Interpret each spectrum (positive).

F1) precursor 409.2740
over 40%: 221.153 [C14H21O2+]	409.273 [C27H37O3+ (precursor)]
10 to 40%: 93.071	105.073	119.086 [C9H11+]	123.081 [C8H11O+]	131.084	145.100	147.081 [C10H11O+]	151.075 [C9H11O2+]	165.095	173.098	187.113 [C13H15O+]	209.141	222.156	232.147 [C15H20O2+•]	237.131	252.916	271.167	286.197	287.202 [C19H27O2+]	329.208
Call: Ion formula C27H37O3+; adduct and structure open. Elutes at 8.2 min.

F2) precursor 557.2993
over 40%: 239.238 [C16H31O+]	313.274 [C19H37O3+]
10 to 40%: 314.281	331.285 [C19H39O4+]
up to 10%: 83.087	95.087	113.132	123.120	133.083	137.091	137.127	165.056	229.085 [C14H13O3+]	257.253	273.241	285.106	299.164 [C19H23O3+]	332.289	367.710	418.112	465.245	539.289 [C25H47O10S+ loss of H2O]
Call: Likely formula C25H48O11S ([M+H]+, ion C25H49O11S+). Likely class: Glycerolipids. Elutes at 7.1 min.

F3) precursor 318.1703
over 40%: 194.045 [C9H8NO4+]
10 to 40%: 123.043 [C7H7O2+]	149.022	318.171 [C18H24NO4+ (precursor)]
up to 10%: 135.081	150.027	164.046	167.034 [C8H7O4+]	177.041	195.049	208.061	262.116	269.141
Call: Ion formula C18H24NO4+; adduct and structure open. Elutes at 7.1 min.

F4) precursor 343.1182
over 40%: 343.118 [C19H19O6+ (precursor)]
10 to 40%: 327.086 [C18H15O6+ loss of CH4]	328.094 [C18H16O6+•]
up to 10%: 167.035 [C8H7O4+]	227.067	229.086	255.065	270.049	270.088	282.053	282.089	283.060	284.068	285.075	298.085	299.092 [C17H15O5+ loss of C2H4O]	300.095	312.063	313.071 [C17H13O6+ loss of C2H6]	314.077	329.098	330.071
Call: C19H18O6, [M+H]+: 5,7,3',4'-Tetramethoxyflavone or an isomer (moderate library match). COc1cc(OC)c2c(=O)cc(-c3ccc(OC)c(OC)c3)oc2c1. (Flavonoids). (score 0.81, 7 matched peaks). Elutes at 4.8 min.

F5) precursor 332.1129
over 40%: 332.113 [C17H18NO6+ (precursor)]
10 to 40%: 284.055 [C15H10NO5+ loss of C2H8O]	288.086 [C15H14NO5+ loss of C2H4O]	299.078 [C16H13NO5+•]	302.067 [C15H12NO6+ loss of C2H6]
up to 10%: 228.065 [C13H10NO3+]	229.075	242.080 [C11H14O6+•]	243.087 [C11H15O6+ loss of C6H3N]	244.059	245.068 [C13H11NO4+•]	256.061 [C14H10NO4+ loss of C3H8O2]	269.067 [C15H11NO4+•]	270.076 [C15H12NO4+ loss of C2H6O2]	271.083 [C15H13NO4+•]	274.065	286.067	289.094 [C15H15NO5+•]	300.052	300.080	316.080 [C16H14NO6+ loss of CH4]	317.089 [C16H15NO6+•]
Call: Likely formula C17H17NO6 ([M+H]+, ion C17H18NO6+). Likely class: Quinolines and derivatives. Elutes at 5.4 min.

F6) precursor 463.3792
over 40%: 177.091 [C11H13O2+]	445.368 [C29H49O3+ loss of H2O]	463.380 [C29H51O4+ (precursor)]
10 to 40%: 83.084	125.059	137.136	139.076	149.135	150.104 [C10H14O+•]	151.075 [C9H11O2+]	167.069 [C9H11O3+]	188.129	193.088	221.119	235.164	341.316	399.379	403.360	427.359 [C29H47O2+ loss of 2 H2O]	446.340	446.378 [C29H50O3+•]	447.371
Call: Ion formula C29H51O4+; adduct and structure open. Elutes at 10.4 min.
Structure candidates for C29H50O4 [M+H]+, most likely first: Alpha-Tocospiro A, CC(=O)C1(O)C(C)=C(C)C(=O)C12CCC(C)(CCCC(C)CCCC(C)CCCC(C)C)O2: 35%; CC(=O)C12OC(C)(CCCC(C)CCCC(C)CCCC(C)C)CCC1(O)C(=O)C(C)=C2C: 6%; Cc1c(C)c2c(c(C(O)O)c1O)CCC(C)(CCCC(C)CCCC(C)CCCC(C)C)O2: 4%; other: 55%

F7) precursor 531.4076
over 40%: 105.000 [C3H5O2S+]	345.211 [C18H33O4S+]	531.410 [C30H59O5S+ (precursor)]
10 to 40%: 85.100	97.100 [C7H13+]	99.118 [C7H15+]	123.011 [C3H7O3S+]	262.249	273.187 [C15H29O2S+]	291.198 [C15H31O3S+]	346.214
up to 10%: 77.005 [C2H5OS+]	83.086 [C6H11+]	86.104	107.017	111.116 [C8H15+]	125.006	169.192	177.021 [C6H9O4S+]	274.196	513.388	529.462
Call: Level 2: C30H58O5S | [M+H]+ | CCCCCCCCCCCCOC(=O)CCSCCC(=O)OCCCCCCC(O)CCCCC The spectrum does not place double bonds or branches. Belongs to Organic acids and derivatives > Carboxylic acids and derivatives. Elutes at 12.5 min.

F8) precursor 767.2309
over 40%: 395.111
10 to 40%: 207.065 [C11H11O4+]	365.061	396.113
up to 10%: 121.101 [C9H13+]	145.049	154.128	159.116 [C12H15+]	175.117	189.054	211.147 [C16H19+]	235.084	287.134	315.088 [C17H15O6+]	380.088	381.090	395.064	395.254	397.097	411.109	411.227	485.315
Call: Ion formula C40H40NaO14+; adduct and structure open. Elutes at 4.6 min.

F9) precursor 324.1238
over 40%: 294.075 [C17H12NO4+ loss of C2H6]	324.124 [C19H18NO4+ (precursor)]
10 to 40%: 281.082
up to 10%: 183.081	211.074	227.064	239.070 [C15H11O3+ loss of C4H7NO]	241.051	255.064	259.102	266.083	268.063	271.098	282.078	285.113 [C17H17O4+ loss of C2HN]	291.089	292.097 [C18H14NO3+ loss of CH4O]	293.098	295.079	297.113 [C18H17O4+ loss of HCN]	308.087	309.097
Call: Ion formula C19H18NO4+; adduct and structure open. Elutes at 6.6 min.

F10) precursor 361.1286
over 40%: 197.045 [C9H9O5+]	361.129 [C19H21O7+ (precursor)]
10 to 40%: 136.015 [C7H4O3+•]	164.010	182.021 [C8H6O5+•]	191.070 [C11H11O3+]
up to 10%: 137.026	139.002	149.058	163.076 [C10H11O2+]	165.083	183.026	192.073	198.047	223.065	272.059	328.062	359.110
Call: Likely formula C19H20O7 ([M+H]+, ion C19H21O7+). Elutes at 5.4 min.
Structure candidates for C19H20O7 [M+H]+, most likely first: COc1ccc(C2CC(=O)c3c(cc(OC)c(OC)c3O)O2)cc1OC: 15%; COc1ccc(C2CC(=O)c3c(cc(OC)c(O)c3OC)O2)cc1OC: 4%; other: 81%

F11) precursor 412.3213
over 40%: 121.064 [C8H9O+]	152.108 [C9H14NO+]	412.320 [C27H42NO2+ (precursor)]
10 to 40%: 122.066
up to 10%: 81.030	81.069	111.118	128.111	150.090	150.134	152.058	152.989	168.140	248.167	274.181 [C17H24NO2+]	315.033	316.231	342.244 [C22H32NO2+ loss of C5H10]	351.191	395.309	406.496	410.303
Call: Ion formula C27H42NO2+; adduct and structure open. Elutes at 9.1 min.

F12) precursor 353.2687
over 40%: 261.222 [C18H29O+ loss of C3H8O3]	353.269 [C21H37O4+ (precursor)]
10 to 40%: 95.085 [C7H11+]	109.101 [C8H13+]	121.100 [C9H13+]	123.116 [C9H15+]	135.117 [C10H15+]	243.211 [C18H27+]	262.224
up to 10%: 81.070 [C6H9+]	93.070 [C7H9+]	107.085 [C8H11+]	131.085 [C10H11+]	133.101 [C10H13+]	145.101 [C11H13+]	147.117 [C11H15+]	149.133 [C11H17+]	159.117 [C12H15+]	163.148 [C12H19+]	173.133 [C13H17+]	187.148 [C14H19+]	335.258 [C21H35O3+ loss of H2O]
Call: Ion formula C21H37O4+; adduct and structure open. Likely class: Fatty Acyls. Elutes at 6.3 min.

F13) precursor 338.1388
over 40%: 96.044 [C5H6NO+]
10 to 40%: 135.080 [C9H11O+]	173.060 [C11H9O2+]	201.055 [C12H9O3+]	243.103 [C18H13N+•]	338.139 [C20H20NO4+ (precursor)]
up to 10%: 78.033	93.069 [C7H9+]	96.019	117.069	135.116	136.080	145.063	157.059	177.043	202.062	244.102	264.065	266.084	310.071	311.092	326.096
Call: Ion formula C20H20NO4+; adduct and structure open. Likely class: Benzene and substituted derivatives. Elutes at 6.4 min.

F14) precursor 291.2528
over 40%: 85.101 [C6H13+]	89.059	151.096 [C6H15O4+]	251.068
10 to 40%: 99.116	133.086
up to 10%: 83.086 [C6H11+]	107.072	124.092	141.172	151.026	151.045	170.044	217.162	229.088	229.213	230.087	249.154	269.083	275.077	279.161	288.081
Call: Likely formula C16H34O4 ([M+H]+, ion C16H35O4+). Likely class: Organooxygen compounds. Elutes at 6.7 min.
Structure candidates for C16H34O4 [M+H]+, most likely first: 2-[2-(2-decoxyethoxy)ethoxy]ethanol, CCCCCCCCCCOCCOCCOCCO: 15%; other: 85%

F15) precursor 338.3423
over 40%: 338.343 [C22H44NO+ (precursor)]
10 to 40%: 321.316 [C22H41O+ loss of NH3]
up to 10%: 81.070 [C6H9+]	83.084	95.086 [C7H11+]	97.064 [C6H9O+]	97.102	100.076 [C5H10NO+]	109.101 [C8H13+]	111.080 [C7H11O+]	111.116 [C8H15+]	114.091 [C6H12NO+]	121.100 [C9H13+]	125.096 [C8H13O+]	128.108 [C7H14NO+]	135.117 [C10H15+]	149.131	156.137 [C9H18NO+]	163.150	226.217 [C14H28NO+]	303.304 [C22H39+ loss of H2O + NH3]	322.318
Call: Likely formula C22H43NO ([M+H]+, ion C22H44NO+). Likely class: Fatty Acyls. Elutes at 11.2 min.

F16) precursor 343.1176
over 40%: 343.117 [C19H19O6+ (precursor)]
10 to 40%: 282.088 [C17H14O4+•]	313.071 [C17H13O6+ loss of C2H6]
up to 10%: 81.031	150.029	153.016	243.175	267.068	281.081 [C17H13O4+ loss of C2H6O2]	284.070	285.076 [C16H13O5+ loss of C3H6O]	297.074	299.092 [C17H15O5+ loss of C2H4O]	309.077 [C18H13O5+ loss of CH6O]	310.086	311.049	311.088	312.065	314.071	327.086 [C18H15O6+ loss of CH4]	328.095 [C18H16O6+•]	330.070
Call: [M+H]+ of C19H18O6: Scutellarein tetramethyl ether, COc1ccc(-c2cc(=O)c3c(OC)c(OC)c(OC)cc3o2)cc1, or an isomer much like it. Likely class: Flavonoids. Elutes at 5.4 min.
Structure candidates for C19H18O6 [M+H]+, most likely first: Scutellarein tetramethyl ether, COc1ccc(-c2cc(=O)c3c(OC)c(OC)c(OC)cc3o2)cc1: 39%; 2-(4-hydroxy-3-methylphenyl)-5,6,7-trimethoxychromen-4-one, COc1cc2oc(-c3ccc(O)c(C)c3)cc(=O)c2c(OC)c1OC: 3%; other: 58%

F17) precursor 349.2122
over 40%: 120.081 [C8H10N+]	194.118 [C11H16NO2+]
10 to 40%: 86.096 [C5H12N+]	128.107 [C7H14NO+]	195.121
up to 10%: 121.083	135.079	156.101 [C8H14NO2+]	196.123	197.046	347.115
Call: Likely formula C19H28N2O4 ([M+H]+, ion C19H29N2O4+). Likely class: Carboxylic acids and derivatives. Elutes at 4.7 min.
Structure candidates for C19H28N2O4 [M+H]+, most likely first: CCOC(=O)C(Cc1ccccc1)NC(=O)C(CC(C)C)NC(C)=O (in silico): 21%; CCOC(=O)C(Cc1ccccc1)NC(=O)C(NC(C)=O)C(C)CC: 8%; other: 71%

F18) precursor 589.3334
over 40%: 561.338 [C28H45N6O6+ loss of CO]	571.322 [C29H43N6O6+ loss of H2O]	589.336 [C29H45N6O7+ (precursor)]
10 to 40%: 86.097 [C5H12N+]	120.081 [C8H10N+]	159.075	171.112 [C8H15N2O2+]	187.144 [C9H19N2O2+]	228.134 [C10H18N3O3+]	233.162	245.168	254.150 [C12H20N3O3+]	273.163 [C21H21+]	318.177 [C12H24N5O5+]	458.247 [C19H34N6O7+•]	543.322	562.345	572.327
up to 10%: 207.064 [C11H11O4+]	209.125	215.140 [C10H19N2O3+]	544.320
Call: Likely formula C29H44N6O7 ([M+H]+, ion C29H45N6O7+). Likely class: Carboxylic acids and derivatives. Elutes at 4.5 min.

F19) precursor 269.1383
over 40%: 107.085 [C8H11+]	135.080 [C9H11O+]	163.076 [C10H11O2+]	181.123 [C11H17O2+ loss of C3H4O3]
10 to 40%: 117.068	136.083	164.079	167.105	182.125	191.108	195.100	209.117 [C12H17O3+ loss of C2H4O2]	241.143 [C13H21O4+ loss of CO]
up to 10%: 91.054	108.092	145.061	153.090	177.093	181.085	191.064	210.123	229.025
Call: Ion formula C14H21O5+; adduct and structure open. Elutes at 5.6 min.

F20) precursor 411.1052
over 40%: 411.106 [C20H20NaO8+ (precursor)]
10 to 40%: 381.057 [C18H14NaO8+ loss of C2H6]
up to 10%: 119.090	167.075	185.117	207.037	223.102	243.104	246.068	255.926	263.039	329.131	366.035	382.060	383.073	384.051	395.872	396.036	396.082 [C19H17NaO8+•]	397.080	399.089	401.129
Call: Likely formula C20H20O8 ([M+Na]+, ion C20H20NaO8+). Likely class: Flavonoids. Elutes at 4.6 min.

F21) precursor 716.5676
over 40%: 536.502 [C34H66NO3+]	554.515 [C34H68NO4+]
10 to 40%: 264.268 [C18H34N+]	282.277	537.504	555.513 [C38H67O2+]
up to 10%: 109.101 [C8H13+]	121.102 [C9H13+]	163.142	247.241 [C18H31+]	254.246	263.254	272.259 [C16H34NO2+]	329.165	399.216	518.493 [C34H64NO2+]	519.492 [C38H63+]	534.490 [C34H64NO3+]	538.520 [C34H68NO3+]	555.461 [C33H63O6+]	556.526	557.563 [C39H73O+]
Call: Lipid HexCer 34:0;O4 (C40H79NO10, [M+H-H2O]+); chains and positions are not fixed. Elutes at 11.8 min.

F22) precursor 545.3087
over 40%: 527.298 [C29H44NaO7+ loss of H2O]	545.309 [C29H46NaO8+ (precursor)]
10 to 40%: 483.310 [C28H44NaO5+ loss of CH2O3]	499.303 [C28H44NaO6+ loss of CH2O2]	528.302
up to 10%: 76.016	133.101	228.188	325.968	359.075	387.295	388.284	389.127	390.119	417.101	462.053	484.315	485.323	500.307	501.311	509.285	522.132
Call: Ion formula C29H46NaO8+; adduct and structure open. Elutes at 5.9 min.

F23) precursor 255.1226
over 40%: 93.069 [C7H9+]	121.064 [C8H9O+]	149.060 [C9H9O2+]	167.106 [C10H15O2+ loss of C3H4O3]	195.103
10 to 40%: 95.084	105.069	121.097	137.094	149.130	150.067 [C9H10O2+•]	153.091 [C9H13O2+]	159.111	163.075 [C10H11O2+ loss of C3H8O3]	168.110	181.085	187.067	199.100	213.111 [C11H17O4+ loss of C2H2O]	223.099	227.086	227.128 [C12H19O4+ loss of CO]
Call: Ion formula C13H19O5+; adduct and structure open. Elutes at 5.8 min.

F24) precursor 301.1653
over 40%: 107.086 [C8H11+]	135.080 [C9H11O+]	163.076 [C10H11O2+]	181.123 [C11H17O2+]	209.118 [C12H17O3+ loss of C3H8O3]	241.144 [C13H21O4+ loss of C2H4O2]	269.138 [C14H21O5+ loss of CH4O]
10 to 40%: 164.079	167.107 [C10H15O2+]	191.108	195.103	242.145
up to 10%: 108.090	115.056	117.069 [C9H9+]	136.085	153.088	177.094	182.126	196.106	210.121	270.141
Call: Likely formula C15H24O6 ([M+H]+, ion C15H25O6+). Elutes at 5.5 min.

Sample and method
Species: Citrus sinensis
MS platform: maXis 4G
Study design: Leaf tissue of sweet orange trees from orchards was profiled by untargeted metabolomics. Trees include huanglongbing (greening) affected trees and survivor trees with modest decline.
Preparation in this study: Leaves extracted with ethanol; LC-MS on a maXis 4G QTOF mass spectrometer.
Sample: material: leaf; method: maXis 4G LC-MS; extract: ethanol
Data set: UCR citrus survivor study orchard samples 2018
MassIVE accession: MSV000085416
